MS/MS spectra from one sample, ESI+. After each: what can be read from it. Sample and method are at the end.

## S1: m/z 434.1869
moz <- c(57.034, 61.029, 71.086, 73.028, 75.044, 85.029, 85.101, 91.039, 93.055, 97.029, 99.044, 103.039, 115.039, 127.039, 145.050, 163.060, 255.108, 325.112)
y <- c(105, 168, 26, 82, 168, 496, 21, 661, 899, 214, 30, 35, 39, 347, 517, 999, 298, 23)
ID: Likely formula C15H28O13 ([M+NH4]+, ion C15H32NO13+). Likely class: Glycerolipids. Estimated probability 0.99. RT 0.9 min.
Peak assignments: 57.034 = C3H5O+; 61.029 = C2H5O2+; 73.028 = C3H5O2+; 75.044 = C3H7O2+; 85.029 = C4H5O2+; 91.039 = C3H7O3+; 93.055 = C3H9O3+; 97.029 = C5H5O2+; 127.039 = C6H7O3+; 145.050 = C6H9O4+; 163.060 = C6H11O5+; 255.108 = C9H19O8+
Candidates for C15H28O13 [M+NH4]+, with the chance of each: OCC(O)COC1OC(COC2OC(CO)C(O)C(O)C2O)C(O)C(O)C1O: 9%; OCC1OC(OCC(O)COC2OC(CO)C(O)C(O)C2O)C(O)C(O)C1O: 5%; 2-(D-glucopyranosyloxy)-3-hydroxypropyl D-galactopyranoside, OCC(COC1OC(CO)C(O)C(O)C1O)OC1OC(CO)C(O)C(O)C1O: 4%; none of these: 82%

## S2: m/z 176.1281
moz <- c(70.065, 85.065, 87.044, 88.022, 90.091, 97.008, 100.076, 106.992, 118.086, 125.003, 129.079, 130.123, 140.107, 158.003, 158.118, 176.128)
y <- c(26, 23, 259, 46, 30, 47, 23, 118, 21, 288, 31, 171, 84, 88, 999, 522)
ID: Likely formula C8H17NO3 ([M+H]+, ion C8H18NO3+). Estimated probability 0.86. RT 1.0 min.
Peak assignments: 87.044 = C4H7O2+ loss of C4H11NO; 130.123 = C7H16NO+ loss of CH2O2; 140.107 = C8H14NO+ loss of 2 H2O; 158.118 = C8H16NO2+ loss of H2O; 176.128 = C8H18NO3+ precursor
Candidates for C8H17NO3 [M+H]+, with the chance of each: Desosamine, CC(O)CC(C(O)C=O)N(C)C: 17%; none of these: 83%

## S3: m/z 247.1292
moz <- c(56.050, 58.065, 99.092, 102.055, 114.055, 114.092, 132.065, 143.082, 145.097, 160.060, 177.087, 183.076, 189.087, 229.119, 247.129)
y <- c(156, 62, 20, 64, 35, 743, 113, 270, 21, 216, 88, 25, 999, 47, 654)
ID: Likely formula C10H18N2O5 ([M+H]+, ion C10H19N2O5+). Likely class: Carboxylic acids and derivatives. Estimated probability 1.00. RT 1.0 min.
Peak assignments: 56.050 = C3H6N+; 58.065 = C3H8N+; 102.055 = C4H8NO2+; 114.092 = C6H12NO+; 132.065 = C5H10NO3+; 143.082 = C6H11N2O2+; 160.060 = C6H10NO4+ loss of C4H9NO; 177.087 = C6H13N2O4+ loss of C4H6O; 189.087 = C7H13N2O4+ loss of C3H6O; 229.119 = C10H17N2O4+ loss of H2O; 247.129 = C10H19N2O5+ precursor

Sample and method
Species named by the depositors: Cyanobacteria
Acquired on: Q Exactive
Study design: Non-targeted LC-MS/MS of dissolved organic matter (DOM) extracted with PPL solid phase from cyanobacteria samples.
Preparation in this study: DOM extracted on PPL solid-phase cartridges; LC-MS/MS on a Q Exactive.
Extract: PPL solid phase extraction
Material: dissolved organic matter PPL extract
Data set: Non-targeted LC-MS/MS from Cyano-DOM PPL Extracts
